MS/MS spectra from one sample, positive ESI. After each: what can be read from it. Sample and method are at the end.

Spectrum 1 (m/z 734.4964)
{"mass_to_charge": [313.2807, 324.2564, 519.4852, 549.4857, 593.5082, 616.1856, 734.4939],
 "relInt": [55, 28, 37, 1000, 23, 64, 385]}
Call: Ion formula C38H73NO10P+; adduct and structure open. Class: Glycerophospholipids. (p = 1.00). Elutes at 5.3 min.
Peaks:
- 549.4857 = C35H65O4+
- 734.4939 = C38H73NO10P+ (precursor)

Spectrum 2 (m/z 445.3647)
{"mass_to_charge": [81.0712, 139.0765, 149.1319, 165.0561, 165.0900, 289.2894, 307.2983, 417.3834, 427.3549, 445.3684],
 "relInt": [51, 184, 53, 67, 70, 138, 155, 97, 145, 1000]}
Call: Ion formula C29H49O3+; adduct and structure open. (p = 0.98). Elutes at 6.0 min.
Peaks:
- 81.0712 = C6H9+
- 139.0765 = C8H11O2+
- 149.1319 = C11H17+
- 165.0561 = C9H9O3+
- 289.2894 = C21H37+
- 307.2983 = C21H39O+
- 427.3549 = C29H47O2+
- 445.3684 = C29H49O3+ (precursor)

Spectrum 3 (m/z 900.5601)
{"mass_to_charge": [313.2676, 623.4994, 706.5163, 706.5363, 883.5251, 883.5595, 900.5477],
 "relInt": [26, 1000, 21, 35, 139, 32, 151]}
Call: Likely formula C47H79O13P ([M+NH4]+, ion C47H83NO13P+). (p = 0.99). Elutes at 5.3 min.

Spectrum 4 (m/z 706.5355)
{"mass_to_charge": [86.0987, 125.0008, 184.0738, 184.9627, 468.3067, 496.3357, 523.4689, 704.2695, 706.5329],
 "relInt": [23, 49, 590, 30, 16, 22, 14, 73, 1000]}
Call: Level 3: PC 30:0 | C38H76NO8P | [M+H]+. Elutes at 5.9 min.
Peaks:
- 125.0008 = C2H6O4P+
- 184.0738 = C5H15NO4P+
- 706.5329 = C38H77NO8P+ (precursor)

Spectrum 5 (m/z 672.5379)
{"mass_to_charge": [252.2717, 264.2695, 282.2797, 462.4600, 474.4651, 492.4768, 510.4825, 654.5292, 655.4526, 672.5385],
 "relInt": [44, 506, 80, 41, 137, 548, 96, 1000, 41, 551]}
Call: Level 3: HexCer 18:1;O2/14:0 | C38H73NO8 | [M+H]+. Double-bond positions are not determined. Elutes at 5.5 min.
Peaks:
- 264.2695 = C18H34N+
- 282.2797 = C18H36NO+
- 474.4651 = C32H60NO+
- 492.4768 = C32H62NO2+
- 654.5292 = C38H72NO7+
- 672.5385 = C38H74NO8+ (precursor)

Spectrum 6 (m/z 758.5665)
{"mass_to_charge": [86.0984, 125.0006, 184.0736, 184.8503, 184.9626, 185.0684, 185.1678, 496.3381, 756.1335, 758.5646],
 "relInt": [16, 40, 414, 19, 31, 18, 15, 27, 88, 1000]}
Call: PC 34:2, C42H80NO8P, [M+H]+; phosphatidylcholine by its class-specific fragments. Elutes at 6.2 min.
Peaks:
- 125.0006 = C2H6O4P+
- 184.0736 = C5H15NO4P+
- 496.3381 = C24H51NO7P+
- 758.5646 = C42H81NO8P+ (precursor)

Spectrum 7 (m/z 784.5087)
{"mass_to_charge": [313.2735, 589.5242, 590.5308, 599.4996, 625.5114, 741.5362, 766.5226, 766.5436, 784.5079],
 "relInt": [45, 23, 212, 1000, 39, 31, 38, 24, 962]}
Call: Fragments are those of a phosphatidylserine. Mass fits PS 36:4, C42H74NO10P, as [M+H]+. Sum composition; the individual chains are not resolved. Elutes at 5.5 min.
Peaks:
- 313.2735 = C19H37O3+
- 784.5079 = C42H75NO10P+ (precursor)

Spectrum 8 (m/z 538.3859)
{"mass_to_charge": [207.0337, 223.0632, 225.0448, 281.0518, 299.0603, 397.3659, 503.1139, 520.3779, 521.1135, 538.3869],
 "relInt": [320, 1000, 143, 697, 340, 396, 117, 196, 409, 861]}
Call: LPE 22:0, C27H56NO7P, [M+H]+; lysophosphatidylethanolamine by its class-specific fragments. Elutes at 4.4 min.
Peaks:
- 397.3659 = C25H49O3+
- 520.3779 = C27H55NO6P+
- 538.3869 = C27H57NO7P+ (precursor)

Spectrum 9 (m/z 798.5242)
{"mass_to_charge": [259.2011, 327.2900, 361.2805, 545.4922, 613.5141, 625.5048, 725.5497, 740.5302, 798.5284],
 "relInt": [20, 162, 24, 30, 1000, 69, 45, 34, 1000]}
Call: Level 3: PS 37:4 | C43H76NO10P | [M+H]+. Only the total of carbons and double bonds is known. Elutes at 5.8 min.
Peaks:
- 327.2900 = C20H39O3+
- 625.5048 = C37H69O7+
- 798.5284 = C43H77NO10P+ (precursor)

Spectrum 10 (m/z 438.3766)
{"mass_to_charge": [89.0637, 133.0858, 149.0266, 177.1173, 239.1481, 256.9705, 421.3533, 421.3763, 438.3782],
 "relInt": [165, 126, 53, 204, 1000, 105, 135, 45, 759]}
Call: Likely formula C23H48O6 ([M+NH4]+, ion C23H52NO6+). (p = 0.96). Elutes at 5.7 min.
Candidates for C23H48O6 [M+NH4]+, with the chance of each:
- 0.20 2-[2-[2-[2-(2-tridecoxyethoxy)ethoxy]ethoxy]ethoxy]ethanol, CCCCCCCCCCCCCOCCOCCOCCOCCOCCO
- 0.08 CCCCCCCCCCCC(C)OCCOCCOCCOCCOCCO (in silico)
- 0.03 CC(C)CC(C)CCCC(C)CCOCCOCCOCCOCCOCCO
- 0.69 other
Peaks:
- 239.1481 = C10H23O6+
- 421.3533 = C23H49O6+
- 438.3782 = C23H52NO6+ (precursor)

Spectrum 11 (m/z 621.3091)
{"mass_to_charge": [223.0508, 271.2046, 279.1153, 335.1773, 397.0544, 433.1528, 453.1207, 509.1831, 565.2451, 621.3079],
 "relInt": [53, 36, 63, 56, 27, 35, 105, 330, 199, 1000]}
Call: Likely formula C33H50O7P2 ([M+H]+, ion C33H51O7P2+). Class: Benzene and substituted derivatives. (p = 0.94). Elutes at 4.8 min.
Candidates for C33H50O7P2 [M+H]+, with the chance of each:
- 0.30 CC(C)(C)c1ccc(OP2OCC3(CO2)COP(=O)(Oc2ccc(C(C)(C)C)cc2C(C)(C)C)OC3)c(C(C)(C)C)c1
- 0.04 CC(C)(C)c1ccc(OP2(=O)OCC3(CO2)COP(=O)(c2ccc(C(C)(C)C)cc2C(C)(C)C)OC3)c(C(C)(C)C)c1 (in silico)
- 0.66 other
Peaks:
- 271.2046 = C19H27O+
- 433.1528 = C19H31O7P2+
- 453.1207 = C21H27O7P2+
- 509.1831 = C25H35O7P2+
- 565.2451 = C29H43O7P2+
- 621.3079 = C33H51O7P2+ (precursor)

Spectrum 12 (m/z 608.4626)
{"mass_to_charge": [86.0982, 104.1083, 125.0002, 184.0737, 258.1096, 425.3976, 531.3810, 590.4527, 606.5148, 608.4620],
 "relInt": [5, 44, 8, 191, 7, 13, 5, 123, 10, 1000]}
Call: Level 3: LPC 24:0 | C32H66NO7P | [M+H]+. Branching and the place of the chain on the backbone are not determined. Elutes at 5.1 min.
Peaks:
- 104.1083 = C5H14NO+
- 125.0002 = C2H6O4P+
- 184.0737 = C5H15NO4P+
- 425.3976 = C27H53O3+
- 590.4527 = C32H65NO6P+
- 608.4620 = C32H67NO7P+ (precursor)

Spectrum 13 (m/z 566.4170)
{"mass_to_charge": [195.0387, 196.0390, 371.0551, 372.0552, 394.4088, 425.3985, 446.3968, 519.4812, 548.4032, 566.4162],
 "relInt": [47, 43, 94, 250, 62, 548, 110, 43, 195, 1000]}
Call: Fragments are those of a lysophosphatidylethanolamine. Mass fits LPE 24:0, C29H60NO7P, as [M+H]+. Elutes at 5.3 min.
Peaks:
- 425.3985 = C27H53O3+
- 566.4162 = C29H61NO7P+ (precursor)

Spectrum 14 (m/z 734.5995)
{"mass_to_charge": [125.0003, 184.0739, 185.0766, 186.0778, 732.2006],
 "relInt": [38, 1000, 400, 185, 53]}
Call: Lipid: PC O-33:0 (C41H84NO7P, [M+H]+). Elutes at 6.1 min.
Peaks:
- 184.0739 = C5H15NO4P+

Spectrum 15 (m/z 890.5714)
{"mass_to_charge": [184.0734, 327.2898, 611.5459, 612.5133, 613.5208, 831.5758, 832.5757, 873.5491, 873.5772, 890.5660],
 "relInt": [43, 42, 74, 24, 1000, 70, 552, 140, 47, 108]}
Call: Ion formula C46H85NO13P+; adduct and structure open. (p = 0.98). Elutes at 5.8 min.
Peaks:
- 184.0734 = C5H15NO4P+
- 327.2898 = C20H39O3+
- 613.5208 = C40H69O4+
- 831.5758 = C45H84O11P+
- 873.5491 = C46H82O13P+

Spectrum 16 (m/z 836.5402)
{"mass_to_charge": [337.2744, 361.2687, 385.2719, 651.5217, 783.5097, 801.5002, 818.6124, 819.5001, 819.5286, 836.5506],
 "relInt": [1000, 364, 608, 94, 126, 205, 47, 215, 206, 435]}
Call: Likely formula C46H75O10P ([M+NH4]+, ion C46H79NO10P+). (p = 0.97). Elutes at 4.8 min.
Peaks:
- 337.2744 = C21H37O3+
- 651.5217 = C39H71O7+
- 783.5097 = C42H74NO10P+•
- 836.5506 = C46H79NO10P+ (precursor)

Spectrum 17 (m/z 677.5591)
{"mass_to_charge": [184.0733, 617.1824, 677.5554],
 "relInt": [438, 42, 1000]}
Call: Likely formula C37H77N2O6P ([M+H]+, ion C37H78N2O6P+). (p = 0.93). Elutes at 5.4 min.
Peaks:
- 184.0733 = C5H15NO4P+
- 677.5554 = C37H78N2O6P+ (precursor)

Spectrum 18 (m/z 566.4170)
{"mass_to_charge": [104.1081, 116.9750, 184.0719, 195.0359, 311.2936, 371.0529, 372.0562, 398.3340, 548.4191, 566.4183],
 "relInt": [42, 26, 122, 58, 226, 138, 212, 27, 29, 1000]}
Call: [M+H]+ of LPC 21:0, C29H60NO7P (rule-based lipid annotation). The spectrum gives chain length, not branching or attachment site. Elutes at 3.8 min.
Peaks:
- 104.1081 = C5H14NO+
- 116.9750 = C3H2O3P+
- 184.0719 = C9H12O4+•
- 311.2936 = C20H39O2+
- 566.4183 = C29H61NO7P+ (precursor)

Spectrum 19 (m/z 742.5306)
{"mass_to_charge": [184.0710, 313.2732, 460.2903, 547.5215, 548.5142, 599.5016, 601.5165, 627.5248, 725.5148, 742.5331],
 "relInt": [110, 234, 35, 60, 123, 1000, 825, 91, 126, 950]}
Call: Tentative composition C41H77NO8P+. (p = 0.89). Elutes at 6.0 min.
Peaks:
- 313.2732 = C19H37O3+
- 548.5142 = C32H71NO3P+
- 599.5016 = C39H67O4+
- 601.5165 = C39H69O4+
- 725.5148 = C41H74O8P+
- 742.5331 = C41H77NO8P+ (precursor)

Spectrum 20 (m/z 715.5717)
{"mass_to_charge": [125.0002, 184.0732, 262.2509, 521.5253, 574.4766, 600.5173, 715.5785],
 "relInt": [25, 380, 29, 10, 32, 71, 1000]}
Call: [M+H]+ of SM 35:2;O2, C40H79N2O6P (rule-based lipid annotation). Only the total of carbons and double bonds is known. Elutes at 5.7 min.
Peaks:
- 125.0002 = C2H6O4P+
- 184.0732 = C5H15NO4P+
- 715.5785 = C40H80N2O6P+ (precursor)

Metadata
Organism: Mus musculus
Health: diabetic
Material: Sciatic Nerve
Method: positive ion mode
Genotype: db/db diabetic
Study: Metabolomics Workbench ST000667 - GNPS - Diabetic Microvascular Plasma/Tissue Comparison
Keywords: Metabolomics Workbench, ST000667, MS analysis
